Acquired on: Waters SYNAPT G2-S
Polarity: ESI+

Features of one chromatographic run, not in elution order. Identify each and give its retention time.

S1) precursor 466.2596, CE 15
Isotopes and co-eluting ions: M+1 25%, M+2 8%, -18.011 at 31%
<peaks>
105.0705/6918 "C8H9+"
119.0860/3376 "C9H11+"
126.0229/4655 "C2H8NO3S+"
131.0857/3479 "C10H11+"
133.1008/2927 "C10H13+"
145.1021/6396 "C11H13+"
147.1207/3874 "C8H19S+"
157.1006/3779 "C12H13+"
159.1165/5004 "C12H15+"
161.1329/3708 "C12H17+"
173.1301/3872
187.1481/3786 "C14H19+"
281.2272/9032 "C21H29+ loss of C4H11NO5S"
291.1563/3108
305.2251/4582
323.2365/9999 "C23H31O+ loss of C2H9NO4S"
448.2478/3715
466.2540/3034
</peaks>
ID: Ion formula C25H40NO5S+; adduct and structure open. Likely class: Steroids and steroid derivatives. Estimated probability 0.98. tR 10.1 min.

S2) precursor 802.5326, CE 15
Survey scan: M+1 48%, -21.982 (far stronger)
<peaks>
125.0001/840
146.9817/847 "C2H5NaO4P+"
184.0734/9999
185.0770/319
599.4996/591 "C37H68NaO4+"
619.4666/3203
620.4694/1517
621.4818/3010
622.4839/668
623.4971/338
743.4591/1632
744.4627/613
745.4713/1369
745.4881/378
746.4760/648
802.5316/3750 "precursor"
</peaks>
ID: Ion formula C44H78NNaO8P+; adduct and structure open. Likely class: Glycerophospholipids. Estimated probability 0.94. tR 13.3 min.

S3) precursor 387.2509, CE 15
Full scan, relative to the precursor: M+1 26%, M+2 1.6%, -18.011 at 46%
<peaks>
105.0703/7319 "C8H9+"
107.0864/3742 "C8H11+"
117.0699/3757 "C9H9+"
119.0860/3674 "C9H11+"
129.0698/6220 "C10H9+"
131.0855/8324 "C10H11+"
141.0708/4133 "C11H9+"
145.1012/9262 "C11H13+"
155.0851/3952 "C12H11+"
156.0923/3994
157.1024/9999 "C12H13+"
159.1170/7504 "C12H15+"
169.1022/5039 "C13H13+"
181.1016/5043 "C14H13+"
183.1172/4213 "C14H15+"
193.1006/3725 "C15H13+ loss of C9H22O4"
333.2210/3830 "C24H29O+ loss of 3 H2O"
351.2320/4162 "C24H31O2+ loss of 2 H2O"
</peaks>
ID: Ion formula C24H35O4+; adduct and structure open. Estimated probability 0.98. tR 11.1 min.

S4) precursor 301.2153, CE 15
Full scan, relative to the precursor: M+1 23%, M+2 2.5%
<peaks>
105.0698/9999 "C8H9+ loss of C12H20O2"
107.0848/5312 "C8H11+ loss of C12H18O2"
117.0716/8022
119.0857/7582 "C9H11+ loss of C11H18O2"
129.0696/5307 "C10H9+ loss of C10H20O2"
131.0886/3842
135.0792/3669
141.0695/3447 "C11H9+ loss of C9H20O2"
143.0849/7299 "C11H11+ loss of C9H18O2"
145.1010/6454 "C11H13+ loss of C9H16O2"
153.0695/3796 "C12H9+ loss of C8H20O2"
157.1024/5883 "C12H13+ loss of C8H16O2"
159.1162/6323 "C12H15+ loss of C8H14O2"
161.1337/3542 "C12H17+ loss of C8H12O2"
169.1027/3576
171.1171/5952 "C13H15+ loss of C7H14O2"
185.0964/3579 "C13H13O+ loss of C7H16O"
301.2171/7543 "precursor"
</peaks>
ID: Ion formula C20H29O2+; adduct and structure open. Estimated probability 0.99. tR 11.4 min.

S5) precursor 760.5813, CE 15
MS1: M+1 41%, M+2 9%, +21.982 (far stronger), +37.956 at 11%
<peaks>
125.0002/671 "C2H6O4P+"
184.0736/9999 "C5H15NO4P+"
185.0765/563
760.5808/1448 "precursor"
</peaks>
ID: Ion C42H83NO8P+, likely [M+H]+ of C42H82NO8P; structure open. Likely class: Glycerophospholipids. Estimated probability 0.96. tR 15.0 min.

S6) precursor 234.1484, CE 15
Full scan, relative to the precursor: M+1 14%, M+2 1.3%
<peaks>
120.0816/2846 "C8H10N+ loss of C6H10O2"
122.0608/6674 "C7H8NO+ loss of C7H12O"
133.0527/2717 "C8H7NO+•"
134.0600/3303 "C8H8NO+ loss of C6H12O"
146.0592/5292
147.0681/4570 "C9H9NO+•"
148.0763/9999 "C9H10NO+ loss of C5H10O"
150.0930/2895
162.0908/3117 "C10H12NO+ loss of C4H8O"
172.0774/2256
173.0818/6586
176.0697/3750
176.1095/3127
188.1068/7641 "C12H14NO+ loss of C2H6O"
192.1385/6303 "C12H18NO+ loss of C2H2O"
204.1006/3381
216.1384/5971 "C14H18NO+ loss of H2O"
234.1495/6010 "precursor"
</peaks>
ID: Ion formula C14H20NO2+; adduct and structure open. Estimated probability 0.99. tR 8.9 min.

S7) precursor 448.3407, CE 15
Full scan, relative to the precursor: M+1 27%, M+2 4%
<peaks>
105.0702/575 "C8H9+"
107.0858/406 "C8H11+"
109.1015/204 "C8H13+"
117.0704/188 "C9H9+"
119.0857/464 "C9H11+"
121.1024/472 "C9H13+"
129.0694/170 "C10H9+"
131.0858/336 "C10H11+"
133.1017/531 "C10H13+"
135.1179/241 "C10H15+"
143.0857/218 "C11H11+"
144.1025/996 "C7H14NO2+"
145.1015/417 "C11H13+"
147.1173/341 "C11H15+"
171.1179/199 "C13H15+"
175.1114/169 "C12H15O+"
185.1326/292 "C14H17+"
448.3410/9999 "precursor"
</peaks>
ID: Ion formula C27H46NO4+; adduct and structure open. Estimated probability 1.00. tR 12.3 min.

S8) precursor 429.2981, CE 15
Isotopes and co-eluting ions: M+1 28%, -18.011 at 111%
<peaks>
105.0704/6576 "C8H9+"
119.0859/5263 "C9H11+"
131.0859/6074 "C10H11+"
133.1011/4462 "C10H13+"
143.0856/8622 "C11H11+"
145.1014/9999 "C11H13+"
147.1175/4968 "C11H15+"
157.1014/7143 "C12H13+"
159.1168/9037 "C12H15+"
171.1166/5869 "C13H15+"
185.1315/5161
197.1330/4206 "C15H17+"
199.1480/6318 "C15H19+"
213.1629/6567
239.1796/6030 "C18H23+ loss of C9H18O4"
253.1948/6410 "C19H25+ loss of C8H16O4"
383.2930/7055
411.2887/8168 "C27H39O3+ loss of H2O"
</peaks>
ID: Ion formula C27H41O4+; adduct and structure open. Likely class: Steroids and steroid derivatives. Estimated probability 0.99. tR 11.8 min.

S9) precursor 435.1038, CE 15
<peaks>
102.0556/3503 "C4H8NO2+"
157.0753/3164
158.0925/3276 "C6H12N3O2+"
172.0881/3615
197.0941/3164
224.1222/5873 "C11H18N3S+"
226.0971/4179
243.0834/8022
276.1763/3447
334.0883/3244 "C12H15N4NaO6+•"
341.1208/9999 "C12H17N6O6+ loss of C3H3NaS"
359.1349/6825 "C15H20N4NaO5+ loss of N2OS"
396.0932/6044
403.0783/4633
409.1907/3899
418.0320/3276
421.0898/5537 "C14H18N6NaO6S+ loss of CH2"
427.2225/4306
</peaks>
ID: Ion C15H20N6NaO6S+, likely [M+Na]+ of C15H20N6O6S; structure open. Likely class: 5'-deoxyribonucleosides. This ion alone may not settle the call. Estimated probability 0.92. tR 4.0 min.

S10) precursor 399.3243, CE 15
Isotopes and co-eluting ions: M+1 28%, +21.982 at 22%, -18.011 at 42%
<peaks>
105.0706/6274 "C8H9+"
107.0864/5043 "C8H11+"
119.0855/6044 "C9H11+"
121.1019/4370 "C9H13+"
129.0709/3772 "C10H9+"
131.0866/4826 "C10H11+"
133.1015/3281 "C10H13+"
143.0860/6620 "C11H11+"
145.1014/9843 "C11H13+"
147.1175/3552 "C11H15+"
157.1009/4138 "C12H13+"
159.1163/8905 "C12H15+"
161.1330/3459 "C12H17+"
173.1335/4687 "C13H17+"
199.1492/3645 "C15H19+"
213.1633/4152 "C16H21+ loss of C11H22O2"
381.3153/4680 "C27H41O+ loss of H2O"
399.3253/9999 "precursor"
</peaks>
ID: Ion formula C27H43O2+; adduct and structure open. Likely class: Steroids and steroid derivatives. Estimated probability 1.00. tR 11.5 min.
Possible structures for C27H46O4 [M+H-2H2O]+ (probability): 15% 3alpha,7alpha,12alpha-trihydroxy-5beta-cholestan-26-al, CC(C=O)CCCC(C)C1CCC2C3C(O)CC4CC(O)CCC4(C)C3CC(O)C12C; 85% none of these

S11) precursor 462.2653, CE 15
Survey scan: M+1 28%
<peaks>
105.0705/1028 "C8H9+"
126.0221/1439 "C2H8NO3S+"
143.0858/709 "C11H11+"
145.1011/1189 "C11H13+"
147.1170/1248 "C11H15+"
157.1017/773 "C12H13+"
159.1169/988 "C12H15+"
171.1173/796 "C13H15+"
173.1325/1608 "C13H17+"
185.1328/766 "C14H17+"
199.1482/727 "C15H19+"
209.1323/749 "C16H17+"
253.1948/9999 "C19H25+"
254.1981/1844
271.2052/6406 "C19H27O+ loss of C7H13NO3S"
272.2083/1156
319.2416/768 "C24H31+ loss of C2H9NO4S"
337.2517/1055 "C24H33O+ loss of C2H7NO3S"
</peaks>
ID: Level 3: related to the [M+H-2H2O]+ ion of (((3a,7a,12a)-3,7,12-trihydroxy-24-oxocholan-22-en-24-yl)amino)ethanesulfonic acid, CC(C=CC(=O)NCCS(=O)(=O)O)C1CCC2C3C(O)CC4CC(O)CCC4(C)C3CC(O)C12C, with -O (-15.9949 Da). That gives C26H40NO4S+. The formula is firmer than the structure. tR 11.8 min.

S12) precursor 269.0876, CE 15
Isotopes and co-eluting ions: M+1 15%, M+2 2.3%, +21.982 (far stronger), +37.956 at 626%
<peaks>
110.0355/547 "C4H4N3O+ loss of C6H9NO4"
137.0460/9999 "C5H5N4O+ (*n1cnc2c(O)ncnc21)"
138.0464/405
138.0525/428
</peaks>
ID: Neutral formula C10H12N4O5 ([M+H]+); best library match Inosine, SMILES OCC1OC(n2cnc3c(O)ncnc32)C(O)C1O. (Nucleosides, nucleotides, and analogues / Purine nucleosides). tR 2.9 min.

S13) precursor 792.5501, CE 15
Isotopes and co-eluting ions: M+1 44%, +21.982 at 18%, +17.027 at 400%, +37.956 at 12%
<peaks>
125.0003/916 "C2H6O4P+"
184.0734/9999 "C5H15NO4P+"
185.0766/589
792.5517/1656 "precursor"
</peaks>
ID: Ion formula C45H79NO8P+; adduct and structure open. Likely class: Glycerophospholipids. Estimated probability 0.95. tR 15.3 min.

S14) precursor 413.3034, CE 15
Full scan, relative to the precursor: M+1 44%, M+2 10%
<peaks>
105.0703/6801 "C8H9+"
119.0860/3596 "C9H11+"
131.0859/5356 "C10H11+"
133.1017/5727 "C10H13+"
145.1015/8202 "C11H13+"
147.1176/5112 "C11H15+"
159.1172/6508 "C12H15+"
161.1324/4331 "C12H17+"
171.1176/3361 "C13H15+"
173.1324/3635 "C13H17+"
185.1322/3537 "C14H17+"
199.1481/4004 "C15H19+"
201.1637/3225 "C15H21+"
213.1642/5717 "C16H21+"
239.1800/4106 "C18H23+ loss of C9H18O3"
253.1952/4187 "C19H25+ loss of C8H16O3"
255.2092/5180
413.3034/9999 "precursor"
</peaks>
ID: Level 4: C27H41O3+. tR 11.6 min.

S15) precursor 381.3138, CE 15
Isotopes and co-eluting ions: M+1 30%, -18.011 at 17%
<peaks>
105.0706/5400 "C8H9+"
119.0854/6513 "C9H11+"
131.0863/5678 "C10H11+"
143.0860/4465 "C11H11+"
145.1014/9999 "C11H13+"
157.1008/6435 "C12H13+"
159.1147/5112
159.1202/3405
161.1334/3100 "C12H17+"
171.1165/3884 "C13H15+"
183.1170/3774 "C14H15+ loss of C13H26O"
185.1314/3147
187.1472/4025
197.1330/3996 "C15H17+ loss of C12H24O"
213.1631/4274
239.1791/5991 "C18H23+ loss of C9H18O"
253.1966/2961 "C19H25+ loss of C8H16O"
381.3111/9145
</peaks>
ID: Ion formula C27H41O+; adduct and structure open. Likely class: Steroids and steroid derivatives. Estimated probability 0.99. tR 11.6 min.

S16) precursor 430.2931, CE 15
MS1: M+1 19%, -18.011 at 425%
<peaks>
105.0706/1395
119.0862/1388 "C9H11+"
143.0861/1828 "C11H11+"
145.1014/1555 "C11H13+"
157.1013/1529 "C12H13+"
159.1171/1474 "C12H15+"
171.1172/1368 "C13H15+"
183.1167/1514 "C14H15+"
185.1318/1406
199.1474/1930
209.1327/2915 "C16H17+"
211.1478/1251 "C16H19+"
213.1629/1564
227.1430/1337 "C16H19O+"
319.2417/2486 "C24H31+ loss of C2H9NO4"
337.2509/2780
412.2827/2439
430.2914/9999 "precursor"
</peaks>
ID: Level 2: glycocholic acid | C26H43NO6 | [M+H-2H2O]+ | CC(CCC(O)=NCC(=O)O)C1CCC2C3C(O)CC4CC(O)CCC4(C)C3CC(O)C12C. Compound class: Steroids and steroid derivatives. tR 11.1 min.

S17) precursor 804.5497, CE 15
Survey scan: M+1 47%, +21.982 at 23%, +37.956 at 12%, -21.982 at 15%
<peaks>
125.0002/561 "C2H6O4P+"
184.0737/9999 "C5H15NO4P+"
185.0769/370
804.5498/1162 "precursor"
</peaks>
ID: Lipid PC 38:7 (C46H78NO8P, [M+H]+); chains and positions are not fixed. Estimated probability 1.00. tR 14.6 min.

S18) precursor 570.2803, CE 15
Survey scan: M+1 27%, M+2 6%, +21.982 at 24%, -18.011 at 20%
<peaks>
104.1079/2160 "C5H14NO+"
105.0704/2340 "C8H9+"
119.0856/1150 "C9H11+"
124.9996/1636 "C2H6O4P+"
129.0695/1254 "C10H9+"
131.0854/2043 "C10H11+"
133.1004/1230
143.0844/1049
145.1011/1472 "C11H13+"
147.1174/1089 "C11H15+"
157.1016/1016 "C12H13+"
159.1158/986
171.1175/960 "C13H15+"
184.0733/9999 "C5H15NO4P+"
185.1304/1151
385.2735/6386
386.2764/1720
398.2703/878 "C25H36NO3+ loss of C3H9O6P"
</peaks>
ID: Ion C28H45NO9P+, likely [M+H]+ of C28H44NO9P; structure open. Likely class: Glycerophospholipids. Estimated probability 0.91. tR 13.0 min.

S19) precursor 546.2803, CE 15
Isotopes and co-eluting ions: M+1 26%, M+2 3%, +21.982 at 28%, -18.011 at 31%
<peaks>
104.1077/2529 "C5H14NO+"
105.0703/1034 "C8H9+"
106.0501/616 "C3H8NO3+"
119.0863/2014 "C9H11+"
121.1018/582 "C9H13+"
125.0001/1301 "C2H6O4P+"
131.0855/860 "C10H11+"
133.1020/1022 "C10H13+"
157.1021/626 "C12H13+"
171.1170/577 "C13H15+"
173.0204/552 "C3H10O6P+"
184.0732/9999 "C5H15NO4P+"
203.1797/1266 "C15H23+"
269.2265/1345 "C20H29+"
287.2380/1136 "C20H31O+"
361.2722/2883
362.2760/931
530.3591/1109
</peaks>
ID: Ion C26H45NO9P+, likely [M+H]+ of C26H44NO9P; structure open. Likely class: Glycerophospholipids. Estimated probability 0.94. tR 13.3 min.

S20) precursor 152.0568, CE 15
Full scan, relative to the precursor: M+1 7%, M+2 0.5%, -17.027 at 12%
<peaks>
107.0362/406
110.0346/1711 "C4H4N3O+ loss of CH2N2"
135.0303/9999 "C5H3N4O+ loss of NH3"
136.0395/310
152.0563/2341 "precursor"
</peaks>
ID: Level 2: guanine | C5H5N5O | [M+H]+ | Nc1nc(=O)c2[nH]cnc2[nH]1 Alternative with the same formula: Isoguanine (Nc1nc(=O)[nH]c2nc[nH]c12). Belongs to Organoheterocyclic compounds / Imidazopyrimidines. tR 2.9 min.

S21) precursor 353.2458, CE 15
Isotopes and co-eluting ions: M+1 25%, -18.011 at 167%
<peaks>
105.0706/5742 "C8H9+"
119.0855/7104 "C9H11+"
129.0701/4436 "C10H9+"
131.0861/4770 "C10H11+"
141.0706/3371 "C11H9+"
142.0772/5942 "C11H10+•"
143.0856/7021 "C11H11+"
145.1006/6201 "C11H13+"
155.0858/5375 "C12H11+ loss of C12H22O2"
157.1011/8534 "C12H13+ loss of C12H20O2"
159.1169/5483 "C12H15+ loss of C12H18O2"
169.1014/6249 "C13H13+ loss of C11H20O2"
171.1166/3872 "C13H15+ loss of C11H18O2"
185.1326/5820 "C14H17+ loss of C10H16O2"
187.1483/3481 "C14H19+ loss of C10H14O2"
211.1484/4182 "C16H19+ loss of C8H14O2"
335.2346/4099
353.2463/9999 "precursor"
</peaks>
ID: Ion formula C24H33O2+; adduct and structure open. Estimated probability 0.95. tR 10.6 min.

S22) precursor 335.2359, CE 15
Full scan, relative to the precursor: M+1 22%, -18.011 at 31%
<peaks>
131.0856/2744 "C10H11+"
141.0701/2490 "C11H9+ loss of C13H22O"
143.0844/2455
145.1009/2771 "C11H13+ loss of C13H18O"
155.0850/4841 "C12H11+ loss of C12H20O"
157.1022/3110 "C12H13+ loss of C12H18O"
159.1186/2018
169.1005/2418
179.0866/4060 "C14H11+ loss of C10H20O"
181.1016/2054 "C14H13+ loss of C10H18O"
183.1163/3567 "C14H15+ loss of C10H16O"
193.1003/2759
194.1096/2531 "C15H14+•"
195.1159/2922
209.1325/9999 "C16H17+ loss of C8H14O"
211.1459/2519
223.1479/2052 "C17H19+ loss of C7H12O"
227.1430/3166 "C16H19O+ loss of C8H12"
</peaks>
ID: Ion formula C24H31O+; adduct and structure open. This ion alone may not settle the call. Estimated probability 0.97. tR 11.3 min.
